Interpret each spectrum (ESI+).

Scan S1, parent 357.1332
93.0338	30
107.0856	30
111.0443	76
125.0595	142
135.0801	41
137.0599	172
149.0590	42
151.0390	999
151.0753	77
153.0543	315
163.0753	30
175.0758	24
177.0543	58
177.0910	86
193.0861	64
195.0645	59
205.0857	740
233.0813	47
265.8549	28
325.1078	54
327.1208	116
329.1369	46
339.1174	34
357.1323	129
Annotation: The ion is C20H21O6+. Elutes at 3.6 min.
Fragment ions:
357.1323 C20H21O6+ precursor
325.1078 C19H17O5+
233.0813 C13H13O4+
205.0857 C12H13O3+
195.0645 C10H11O4+
193.0861 C11H13O3+
177.0910 C11H13O2+
177.0543 C10H9O3+
153.0543 C8H9O3+
151.0753 C9H11O2+
151.0390 C8H7O3+
149.0590 C9H9O2+
137.0599 C8H9O2+
135.0801 C9H11O+
125.0595 C7H9O2+
111.0443 C6H7O2+

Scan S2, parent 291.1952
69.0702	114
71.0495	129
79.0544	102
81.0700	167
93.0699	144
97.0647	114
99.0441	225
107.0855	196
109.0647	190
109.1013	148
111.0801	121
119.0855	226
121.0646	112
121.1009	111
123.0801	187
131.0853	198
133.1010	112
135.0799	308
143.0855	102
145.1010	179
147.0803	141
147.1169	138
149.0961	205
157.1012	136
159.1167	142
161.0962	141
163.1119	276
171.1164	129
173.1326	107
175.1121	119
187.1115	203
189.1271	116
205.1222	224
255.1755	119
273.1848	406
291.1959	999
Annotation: The ion is C18H27O3+. Elutes at 3.6 min.
Fragment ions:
291.1959 C18H27O3+ precursor
273.1848 C18H25O2+
205.1222 C13H17O2+
189.1271 C13H17O+
187.1115 C13H15O+
175.1121 C12H15O+
173.1326 C13H17+
171.1164 C13H15+
163.1119 C11H15O+
161.0962 C11H13O+
159.1167 C12H15+
157.1012 C12H13+
149.0961 C10H13O+
147.1169 C11H15+
147.0803 C10H11O+
145.1010 C11H13+
143.0855 C11H11+
135.0799 C9H11O+
133.1010 C10H13+
131.0853 C10H11+
123.0801 C8H11O+
121.1009 C9H13+
121.0646 C8H9O+
119.0855 C9H11+
111.0801 C7H11O+
109.1013 C8H13+
109.0647 C7H9O+
107.0855 C8H11+
99.0441 C5H7O2+
97.0647 C6H9O+
93.0699 C7H9+
81.0700 C6H9+
79.0544 C6H7+
71.0495 C4H7O+
69.0702 C5H9+

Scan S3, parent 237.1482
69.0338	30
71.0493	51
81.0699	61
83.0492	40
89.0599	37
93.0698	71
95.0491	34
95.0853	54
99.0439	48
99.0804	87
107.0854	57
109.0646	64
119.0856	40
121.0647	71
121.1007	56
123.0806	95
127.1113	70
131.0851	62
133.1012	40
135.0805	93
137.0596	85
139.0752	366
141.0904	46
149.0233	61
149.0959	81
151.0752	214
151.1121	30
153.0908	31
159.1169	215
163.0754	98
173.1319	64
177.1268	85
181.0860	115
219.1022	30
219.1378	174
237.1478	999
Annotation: The ion is C14H21O3+. Elutes at 3.7 min.
Fragment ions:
237.1478 C14H21O3+ precursor
219.1378 C14H19O2+
181.0860 C10H13O3+
177.1268 C12H17O+
173.1319 C13H17+
163.0754 C10H11O2+
159.1169 C12H15+
153.0908 C9H13O2+
151.1121 C10H15O+
151.0752 C9H11O2+
149.0959 C10H13O+
141.0904 C8H13O2+
139.0752 C8H11O2+
137.0596 C8H9O2+
135.0805 C9H11O+
133.1012 C10H13+
131.0851 C10H11+
127.1113 C8H15O+
123.0806 C8H11O+
121.1007 C9H13+
121.0647 C8H9O+
119.0856 C9H11+
109.0646 C7H9O+
107.0854 C8H11+
99.0804 C6H11O+
99.0439 C5H7O2+
95.0853 C7H11+
95.0491 C6H7O+
93.0698 C7H9+
83.0492 C5H7O+
81.0699 C6H9+
71.0493 C4H7O+
69.0338 C4H5O+

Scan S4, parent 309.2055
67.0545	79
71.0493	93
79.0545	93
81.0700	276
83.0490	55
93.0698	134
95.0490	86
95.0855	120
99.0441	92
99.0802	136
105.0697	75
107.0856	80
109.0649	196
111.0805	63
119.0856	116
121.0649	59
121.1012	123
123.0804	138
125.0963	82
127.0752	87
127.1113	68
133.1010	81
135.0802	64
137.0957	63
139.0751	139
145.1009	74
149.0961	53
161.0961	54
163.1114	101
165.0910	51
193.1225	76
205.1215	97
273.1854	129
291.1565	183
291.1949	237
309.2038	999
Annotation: Not annotated. Elutes at 3.5 min.

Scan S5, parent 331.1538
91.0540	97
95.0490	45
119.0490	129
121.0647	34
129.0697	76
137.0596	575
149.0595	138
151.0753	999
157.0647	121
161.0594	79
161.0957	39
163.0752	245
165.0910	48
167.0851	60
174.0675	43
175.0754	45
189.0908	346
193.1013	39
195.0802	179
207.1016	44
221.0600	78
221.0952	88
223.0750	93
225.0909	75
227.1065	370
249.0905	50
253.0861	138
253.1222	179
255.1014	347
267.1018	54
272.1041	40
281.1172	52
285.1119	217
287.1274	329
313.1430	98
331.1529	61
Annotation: The ion is C19H23O5+. Elutes at 3.6 min.
Fragment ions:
331.1529 C19H23O5+ precursor
313.1430 C19H21O4+
287.1274 C17H19O4+
285.1119 C17H17O4+
281.1172 C18H17O3+
267.1018 C17H15O3+
255.1014 C16H15O3+
253.1222 C17H17O2+
253.0861 C16H13O3+
249.0905 C17H13O2+
227.1065 C15H15O2+
225.0909 C15H13O2+
221.0952 C16H13O+
207.1016 C12H15O3+
195.0802 C14H11O+
189.0908 C12H13O2+
175.0754 C11H11O2+
167.0851 C13H11+
165.0910 C10H13O2+
163.0752 C10H11O2+
161.0594 C10H9O2+
157.0647 C11H9O+
151.0753 C9H11O2+
149.0595 C9H9O2+
137.0596 C8H9O2+
129.0697 C10H9+
119.0490 C8H7O+
95.0490 C6H7O+
91.0540 C7H7+

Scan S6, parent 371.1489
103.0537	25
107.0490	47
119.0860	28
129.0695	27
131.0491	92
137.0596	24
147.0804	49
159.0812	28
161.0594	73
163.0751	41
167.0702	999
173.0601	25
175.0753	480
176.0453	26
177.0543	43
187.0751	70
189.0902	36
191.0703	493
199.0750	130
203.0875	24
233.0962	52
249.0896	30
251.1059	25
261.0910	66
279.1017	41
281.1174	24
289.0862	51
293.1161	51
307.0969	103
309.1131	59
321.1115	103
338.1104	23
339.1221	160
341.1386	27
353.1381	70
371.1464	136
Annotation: Ion formula probably C21H23O6+. Elutes at 3.6 min.
Fragment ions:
371.1464 C21H23O6+ precursor
353.1381 C21H21O5+
339.1221 C20H19O5+
321.1115 C20H17O4+
309.1131 C19H17O4+
307.0969 C19H15O4+
293.1161 C19H17O3+
289.0862 C19H13O3+
279.1017 C18H15O3+
261.0910 C18H13O2+
233.0962 C17H13O+
199.0750 C13H11O2+
191.0703 C11H11O3+
187.0751 C12H11O2+
177.0543 C10H9O3+
175.0753 C11H11O2+
167.0702 C9H11O3+
163.0751 C10H11O2+
161.0594 C10H9O2+
147.0804 C10H11O+
131.0491 C9H7O+
107.0490 C7H7O+

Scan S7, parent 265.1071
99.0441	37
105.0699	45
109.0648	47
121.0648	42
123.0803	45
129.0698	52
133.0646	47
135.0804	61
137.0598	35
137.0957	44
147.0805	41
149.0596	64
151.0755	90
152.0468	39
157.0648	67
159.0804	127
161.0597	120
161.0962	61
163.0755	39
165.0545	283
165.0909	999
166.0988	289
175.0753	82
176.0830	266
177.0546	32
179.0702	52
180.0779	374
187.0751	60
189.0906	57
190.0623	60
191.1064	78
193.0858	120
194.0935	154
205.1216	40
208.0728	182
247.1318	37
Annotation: The ion is C14H17O5+. Elutes at 3.7 min.
Fragment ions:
208.0728 C11H12O4+•
194.0935 C11H14O3+•
193.0858 C11H13O3+
191.1064 C12H15O2+
189.0906 C12H13O2+
187.0751 C12H11O2+
180.0779 C10H12O3+•
179.0702 C10H11O3+
176.0830 C11H12O2+•
175.0753 C11H11O2+
166.0988 C10H14O2+•
165.0909 C10H13O2+
165.0545 C9H9O3+
161.0962 C11H13O+
161.0597 C10H9O2+
159.0804 C11H11O+
157.0648 C11H9O+
151.0755 C9H11O2+
149.0596 C9H9O2+
147.0805 C10H11O+
137.0957 C9H13O+
135.0804 C9H11O+
133.0646 C9H9O+
129.0698 C10H9+
123.0803 C8H11O+
121.0648 C8H9O+
109.0648 C7H9O+
105.0699 C8H9+

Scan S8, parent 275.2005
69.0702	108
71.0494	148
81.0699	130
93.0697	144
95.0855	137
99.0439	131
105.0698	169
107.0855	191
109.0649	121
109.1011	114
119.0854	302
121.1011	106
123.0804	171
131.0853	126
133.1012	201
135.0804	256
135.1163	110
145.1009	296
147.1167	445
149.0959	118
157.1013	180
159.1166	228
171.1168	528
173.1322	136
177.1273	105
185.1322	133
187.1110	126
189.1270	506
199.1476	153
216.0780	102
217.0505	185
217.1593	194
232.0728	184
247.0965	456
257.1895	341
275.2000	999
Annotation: The ion is C18H27O2+. Elutes at 3.5 min.
Fragment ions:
275.2000 C18H27O2+ precursor
257.1895 C18H25O+
217.1593 C15H21O+
199.1476 C15H19+
189.1270 C13H17O+
187.1110 C13H15O+
185.1322 C14H17+
177.1273 C12H17O+
173.1322 C13H17+
171.1168 C13H15+
159.1166 C12H15+
157.1013 C12H13+
149.0959 C10H13O+
147.1167 C11H15+
145.1009 C11H13+
135.1163 C10H15+
135.0804 C9H11O+
133.1012 C10H13+
131.0853 C10H11+
123.0804 C8H11O+
121.1011 C9H13+
119.0854 C9H11+
109.1011 C8H13+
109.0649 C7H9O+
107.0855 C8H11+
105.0698 C8H9+
99.0439 C5H7O2+
95.0855 C7H11+
93.0697 C7H9+
81.0699 C6H9+
71.0494 C4H7O+
69.0702 C5H9+

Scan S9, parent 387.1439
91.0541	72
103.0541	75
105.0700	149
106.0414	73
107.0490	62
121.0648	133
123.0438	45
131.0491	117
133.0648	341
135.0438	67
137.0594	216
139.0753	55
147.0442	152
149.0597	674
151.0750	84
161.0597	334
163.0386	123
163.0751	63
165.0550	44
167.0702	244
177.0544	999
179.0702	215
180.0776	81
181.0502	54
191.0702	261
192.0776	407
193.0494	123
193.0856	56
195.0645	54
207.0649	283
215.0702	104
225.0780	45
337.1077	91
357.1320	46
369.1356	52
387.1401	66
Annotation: The ion is C21H23O7+. Elutes at 3.7 min.
Fragment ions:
387.1401 C21H23O7+ precursor
357.1320 C20H21O6+
337.1077 C20H17O5+
215.0702 C13H11O3+
207.0649 C11H11O4+
195.0645 C10H11O4+
193.0856 C11H13O3+
193.0494 C10H9O4+
192.0776 C11H12O3+•
191.0702 C11H11O3+
181.0502 C9H9O4+
179.0702 C10H11O3+
177.0544 C10H9O3+
167.0702 C9H11O3+
165.0550 C9H9O3+
163.0751 C10H11O2+
163.0386 C9H7O3+
161.0597 C10H9O2+
151.0750 C9H11O2+
149.0597 C9H9O2+
147.0442 C9H7O2+
139.0753 C8H11O2+
137.0594 C8H9O2+
135.0438 C8H7O2+
133.0648 C9H9O+
131.0491 C9H7O+
123.0438 C7H7O2+
121.0648 C8H9O+
107.0490 C7H7O+
105.0700 C8H9+
103.0541 C8H7+
91.0541 C7H7+

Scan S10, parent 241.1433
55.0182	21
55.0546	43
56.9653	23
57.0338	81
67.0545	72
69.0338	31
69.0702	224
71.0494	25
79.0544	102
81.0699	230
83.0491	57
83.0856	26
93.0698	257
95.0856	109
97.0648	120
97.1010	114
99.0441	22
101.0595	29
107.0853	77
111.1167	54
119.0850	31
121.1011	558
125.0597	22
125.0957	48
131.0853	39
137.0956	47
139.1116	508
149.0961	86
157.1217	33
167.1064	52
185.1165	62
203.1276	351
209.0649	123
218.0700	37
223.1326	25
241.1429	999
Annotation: The ion is C13H21O4+. Elutes at 3.5 min.
Fragment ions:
241.1429 C13H21O4+ precursor
223.1326 C13H19O3+
203.1276 C10H19O4+
185.1165 C10H17O3+
167.1064 C10H15O2+
157.1217 C9H17O2+
149.0961 C10H13O+
139.1116 C9H15O+
137.0956 C9H13O+
131.0853 C10H11+
125.0957 C8H13O+
121.1011 C9H13+
119.0850 C9H11+
111.1167 C8H15+
107.0853 C8H11+
101.0595 C5H9O2+
97.1010 C7H13+
97.0648 C6H9O+
95.0856 C7H11+
93.0698 C7H9+
83.0856 C6H11+
83.0491 C5H7O+
81.0699 C6H9+
79.0544 C6H7+
71.0494 C4H7O+
69.0702 C5H9+
69.0338 C4H5O+
67.0545 C5H7+
57.0338 C3H5O+
55.0546 C4H7+

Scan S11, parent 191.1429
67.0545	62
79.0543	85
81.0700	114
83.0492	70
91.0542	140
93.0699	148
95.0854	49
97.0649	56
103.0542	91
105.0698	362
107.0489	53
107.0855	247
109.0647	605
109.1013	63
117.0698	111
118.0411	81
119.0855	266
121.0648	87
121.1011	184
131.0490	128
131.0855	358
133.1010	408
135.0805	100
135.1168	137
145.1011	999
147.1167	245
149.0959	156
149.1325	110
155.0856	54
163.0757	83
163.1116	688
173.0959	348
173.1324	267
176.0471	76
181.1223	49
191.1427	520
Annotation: The ion is C13H19O+. Elutes at 3.6 min.
Fragment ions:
191.1427 C13H19O+ precursor
173.1324 C13H17+
163.1116 C11H15O+
149.1325 C11H17+
149.0959 C10H13O+
147.1167 C11H15+
145.1011 C11H13+
135.1168 C10H15+
135.0805 C9H11O+
133.1010 C10H13+
131.0855 C10H11+
121.1011 C9H13+
121.0648 C8H9O+
119.0855 C9H11+
117.0698 C9H9+
109.1013 C8H13+
109.0647 C7H9O+
107.0855 C8H11+
107.0489 C7H7O+
105.0698 C8H9+
103.0542 C8H7+
97.0649 C6H9O+
95.0854 C7H11+
93.0699 C7H9+
91.0542 C7H7+
83.0492 C5H7O+
81.0700 C6H9+
79.0543 C6H7+
67.0545 C5H7+

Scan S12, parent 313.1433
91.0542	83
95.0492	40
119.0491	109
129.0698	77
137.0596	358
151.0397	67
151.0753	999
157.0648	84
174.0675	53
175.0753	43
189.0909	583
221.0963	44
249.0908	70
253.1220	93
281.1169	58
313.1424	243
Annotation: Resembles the [M+H-H2O]+ spectrum of 1-(4-hydroxy-3-methoxyphenyl)-6-methoxy-2,3-dimethyl-3,4-dihydro-1H-naphthalene-2,7-diol (COc1cc(C2c3cc(O)c(OC)cc3CC(C)C2(C)O)ccc1O, m/z 327.1591); the precursor differs by -CH2. That gives C19H21O4+. Treat the relationship as a lead only. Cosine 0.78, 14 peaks. Elutes at 3.6 min.
Fragment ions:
313.1424 C19H21O4+ precursor
189.0909 C12H13O2+
175.0753 C11H11O2+
157.0648 C11H9O+
151.0753 C9H11O2+
137.0596 C8H9O2+
129.0698 C10H9+
119.0491 C8H7O+
91.0542 C7H7+

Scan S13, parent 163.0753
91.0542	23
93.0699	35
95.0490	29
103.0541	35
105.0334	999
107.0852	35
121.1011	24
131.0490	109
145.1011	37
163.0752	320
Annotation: The ion is C10H11O2+. Elutes at 3.6 min.
Fragment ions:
163.0752 C10H11O2+ precursor
131.0490 C9H7O+
105.0334 C7H5O+

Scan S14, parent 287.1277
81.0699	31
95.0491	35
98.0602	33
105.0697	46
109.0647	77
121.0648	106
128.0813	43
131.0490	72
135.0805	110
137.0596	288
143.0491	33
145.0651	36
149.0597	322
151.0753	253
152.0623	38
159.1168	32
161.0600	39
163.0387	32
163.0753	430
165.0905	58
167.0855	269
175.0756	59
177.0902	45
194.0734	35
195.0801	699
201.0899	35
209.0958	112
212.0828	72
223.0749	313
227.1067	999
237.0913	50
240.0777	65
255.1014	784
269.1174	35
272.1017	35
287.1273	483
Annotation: The ion is C17H19O4+. Class: Stilbenes. Elutes at 3.6 min.
Fragment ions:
287.1273 C17H19O4+ precursor
255.1014 C16H15O3+
237.0913 C16H13O2+
227.1067 C15H15O2+
223.0749 C15H11O2+
209.0958 C15H13O+
195.0801 C14H11O+
177.0902 C11H13O2+
175.0756 C11H11O2+
167.0855 C13H11+
165.0905 C10H13O2+
163.0753 C10H11O2+
151.0753 C9H11O2+
149.0597 C9H9O2+
137.0596 C8H9O2+
135.0805 C9H11O+
131.0490 C9H7O+
121.0648 C8H9O+
109.0647 C7H9O+
105.0697 C8H9+

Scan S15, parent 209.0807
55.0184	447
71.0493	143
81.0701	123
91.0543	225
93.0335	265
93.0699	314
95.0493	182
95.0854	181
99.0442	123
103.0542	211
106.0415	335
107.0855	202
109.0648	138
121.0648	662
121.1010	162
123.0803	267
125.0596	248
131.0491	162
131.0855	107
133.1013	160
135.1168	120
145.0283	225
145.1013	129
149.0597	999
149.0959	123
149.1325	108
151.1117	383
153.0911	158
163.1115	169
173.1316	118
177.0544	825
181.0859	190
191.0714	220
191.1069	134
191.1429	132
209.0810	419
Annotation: The ion is C11H13O4+. Elutes at 3.6 min.
Fragment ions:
209.0810 C11H13O4+ precursor
181.0859 C10H13O3+
177.0544 C10H9O3+
153.0911 C9H13O2+
149.0597 C9H9O2+
145.0283 C9H5O2+
131.0855 C10H11+
131.0491 C9H7O+
125.0596 C7H9O2+
123.0803 C8H11O+
121.1010 C9H13+
121.0648 C8H9O+
109.0648 C7H9O+
107.0855 C8H11+
106.0415 C7H6O+•
103.0542 C8H7+
99.0442 C5H7O2+
95.0854 C7H11+
95.0493 C6H7O+
93.0699 C7H9+
93.0335 C6H5O+
91.0543 C7H7+
81.0701 C6H9+
71.0493 C4H7O+
55.0184 C3H3O+

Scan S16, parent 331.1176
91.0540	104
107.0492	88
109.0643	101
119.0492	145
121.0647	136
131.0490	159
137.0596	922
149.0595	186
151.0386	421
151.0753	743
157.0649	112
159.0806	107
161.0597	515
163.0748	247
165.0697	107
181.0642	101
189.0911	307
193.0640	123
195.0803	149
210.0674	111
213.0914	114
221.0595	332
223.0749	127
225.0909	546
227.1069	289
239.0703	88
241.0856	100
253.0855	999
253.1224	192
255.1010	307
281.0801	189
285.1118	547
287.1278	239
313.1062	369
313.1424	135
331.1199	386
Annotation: The ion is C18H19O6+. Elutes at 3.7 min.
Fragment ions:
331.1199 C18H19O6+ precursor
313.1062 C18H17O5+
287.1278 C17H19O4+
285.1118 C17H17O4+
281.0801 C17H13O4+
255.1010 C16H15O3+
253.1224 C17H17O2+
253.0855 C16H13O3+
241.0856 C15H13O3+
239.0703 C15H11O3+
227.1069 C15H15O2+
225.0909 C15H13O2+
223.0749 C15H11O2+
221.0595 C15H9O2+
213.0914 C14H13O2+
210.0674 C14H10O2+•
195.0803 C14H11O+
193.0640 C14H9O+
189.0911 C12H13O2+
181.0642 C13H9O+
165.0697 C13H9+
163.0748 C10H11O2+
161.0597 C10H9O2+
159.0806 C11H11O+
157.0649 C11H9O+
151.0753 C9H11O2+
151.0386 C8H7O3+
149.0595 C9H9O2+
137.0596 C8H9O2+
131.0490 C9H7O+
121.0647 C8H9O+
119.0492 C8H7O+
109.0643 C7H9O+
107.0492 C7H7O+
91.0540 C7H7+

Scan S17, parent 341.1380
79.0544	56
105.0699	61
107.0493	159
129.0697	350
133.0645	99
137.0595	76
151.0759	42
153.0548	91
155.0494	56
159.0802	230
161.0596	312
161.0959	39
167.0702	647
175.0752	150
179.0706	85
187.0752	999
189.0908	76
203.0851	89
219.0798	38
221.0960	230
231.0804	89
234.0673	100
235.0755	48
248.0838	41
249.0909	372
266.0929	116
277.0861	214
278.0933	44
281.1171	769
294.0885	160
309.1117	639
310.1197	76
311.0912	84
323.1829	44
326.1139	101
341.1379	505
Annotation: The ion is C20H21O5+. Elutes at 3.6 min.
Fragment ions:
341.1379 C20H21O5+ precursor
326.1139 C19H18O5+•
311.0912 C18H15O5+
309.1117 C19H17O4+
294.0885 C18H14O4+•
281.1171 C18H17O3+
277.0861 C18H13O3+
266.0929 C17H14O3+•
249.0909 C17H13O2+
235.0755 C16H11O2+
234.0673 C16H10O2+•
231.0804 C17H11O+
221.0960 C16H13O+
203.0851 C16H11+
189.0908 C12H13O2+
187.0752 C12H11O2+
179.0706 C10H11O3+
175.0752 C11H11O2+
167.0702 C9H11O3+
161.0596 C10H9O2+
159.0802 C11H11O+
155.0494 C11H7O+
153.0548 C8H9O3+
151.0759 C9H11O2+
137.0595 C8H9O2+
133.0645 C9H9O+
129.0697 C10H9+
107.0493 C7H7O+
105.0699 C8H9+
79.0544 C6H7+

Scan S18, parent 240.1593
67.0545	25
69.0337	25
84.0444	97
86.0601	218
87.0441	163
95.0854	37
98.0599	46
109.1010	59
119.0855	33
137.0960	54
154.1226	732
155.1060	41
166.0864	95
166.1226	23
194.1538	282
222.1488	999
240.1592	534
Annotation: Likely formula C13H21NO3 ([M+H]+, ion C13H22NO3+). Elutes at 3.7 min.
Fragment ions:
240.1592 C13H22NO3+ precursor
222.1488 C13H20NO2+
194.1538 C12H20NO+
166.0864 C9H12NO2+
155.1060 C9H15O2+
154.1226 C9H16NO+
137.0960 C9H13O+
109.1010 C8H13+
98.0599 C5H8NO+
87.0441 C4H7O2+
86.0601 C4H8NO+
84.0444 C4H6NO+

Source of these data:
Source given for the study: environmental samples
Instrument: Q Exactive
Method: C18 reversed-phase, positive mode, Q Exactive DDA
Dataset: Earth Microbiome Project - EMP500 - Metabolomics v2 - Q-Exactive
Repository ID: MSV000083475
